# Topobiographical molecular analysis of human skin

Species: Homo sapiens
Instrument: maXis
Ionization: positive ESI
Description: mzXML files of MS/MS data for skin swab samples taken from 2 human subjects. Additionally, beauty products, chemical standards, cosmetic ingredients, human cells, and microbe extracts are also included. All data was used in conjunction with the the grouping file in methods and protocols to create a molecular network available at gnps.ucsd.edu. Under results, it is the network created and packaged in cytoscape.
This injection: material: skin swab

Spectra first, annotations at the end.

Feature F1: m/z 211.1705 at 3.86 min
91.0548 117 C7H7+ (C6H16O2 lost)
93.0696 133 C7H9+ (C6H14O2 lost)
97.0619 120
99.0439 395 C5H7O2+ (C8H16 lost)
105.0325 198
105.0693 101 C8H9+ (C5H14O2 lost)
107.0848 247 C8H11+ (C5H12O2 lost)
109.0652 127 C7H9O+ (C6H14O lost)
109.1001 140 C8H13+ (C5H10O2 lost)
110.0694 117
115.0528 88
119.0869 325
121.1024 101 C9H13+ (C4H10O2 lost)
123.0430 182
123.1191 219
125.0924 161
133.0989 338 C10H13+ (C3H10O2 lost)
135.1170 999 C10H15+ (C3H8O2 lost)
136.1220 156
141.0901 297 C8H13O2+ (C5H10 lost)
149.0583 120
153.1281 122 C10H17O+ (C3H6O lost)
156.0797 109
175.1474 583 C13H19+ (2 H2O lost)
176.1519 125
193.1552 174
194.1596 99
209.1587 99
Feature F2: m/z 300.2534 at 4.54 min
238.2182 29
240.2316 999 C15H30NO+ (C2H4O2 lost)
241.2351 187
254.2481 107 C16H32NO+ (CH2O2 lost)
255.2526 26
298.2360 74
300.2499 46 C17H34NO3+ (precursor)
Feature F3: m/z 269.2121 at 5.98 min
91.0544 94 C7H7+ (C9H22O3 lost)
109.0993 99 C8H13+ (C8H16O3 lost)
111.0802 88 C7H11O+ (C9H18O2 lost)
121.1009 375 C9H13+ (C7H16O3 lost)
123.1161 77 C9H15+ (C7H14O3 lost)
131.0872 64
135.1185 304
136.1195 77
145.1011 81 C11H13+ (C5H16O3 lost)
149.1318 159 C11H17+ (C5H12O3 lost)
150.1365 75
155.1421 69 C10H19O+ (C6H10O2 lost)
159.1146 103
161.1319 71
163.1468 58 C12H19+ (C4H10O3 lost)
167.1419 71 C11H19O+ (C5H10O2 lost)
173.1366 79
177.1660 71
191.1839 79
205.1953 999 C15H25+ (CH2O2 + H2O lost)
206.1991 182
215.1798 326 C16H23+ (3 H2O lost)
216.1804 114
223.2045 101 C15H27O+ (CH2O2 lost)
233.1919 341
233.2260 92
234.1940 69
251.1964 163 C16H27O2+ (H2O lost)
Feature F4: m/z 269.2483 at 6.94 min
95.0490 38
95.0870 35
97.1010 40 C7H13+ (C10H20O2 lost)
103.0763 30
109.1003 40 C8H13+ (C9H20O2 lost)
111.0840 37
111.1168 40 C8H15+ (C9H18O2 lost)
117.0891 59 C6H13O2+ (C11H20 lost)
118.0908 35
123.1156 68 C9H15+ (C8H18O2 lost)
124.1225 35
131.1113 35
135.1140 37
145.1239 35
159.1400 49
163.1398 37
167.1408 38
211.2050 201 C14H27O+ (C3H6O lost)
220.0080 33
224.2096 42
229.2156 999 C14H29O2+ (C3H4 lost)
230.2178 227
233.2174 37
247.2257 173
248.2333 61
251.2010 37
267.1119 38
267.1585 80
Feature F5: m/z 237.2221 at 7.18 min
97.0649 111 C6H9O+ (C10H20 lost)
106.0354 61
109.1000 128 C8H13+ (C8H16O lost)
111.0184 61
111.0862 64
111.1154 99 C8H15+ (C8H14O lost)
113.0935 61
114.0597 64
121.1018 172 C9H13+ (C7H16O lost)
122.1067 84
123.1170 166 C9H15+ (C7H14O lost)
125.0958 73 C8H13O+ (C8H16 lost)
135.1172 495 C10H15+ (C6H14O lost)
137.1325 169 C10H17+ (C6H12O lost)
149.1331 172 C11H17+ (C5H12O lost)
150.1399 76
151.1564 73
163.0742 154
163.1494 160
177.1609 70 C13H21+ (C3H8O lost)
191.1022 67
192.1811 70
195.0749 76
203.9371 67
219.2102 769 C16H27+ (H2O lost)
220.2138 105
231.0864 70
237.2201 999 C16H29O+ (precursor)

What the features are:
F1 (211.1705): Likely formula C13H22O2 ([M+H]+, ion C13H23O2+).
F2 (300.2534): Composition C17H34NO3+; not identified further. Estimated probability 0.98.
F3 (269.2121): Composition C16H29O3+; not identified further.
F4 (269.2483): Composition C17H33O2+; not identified further. Likely class: Fatty Acyls. Estimated probability 0.99.
F5 (237.2221): Composition C16H29O+; not identified further.
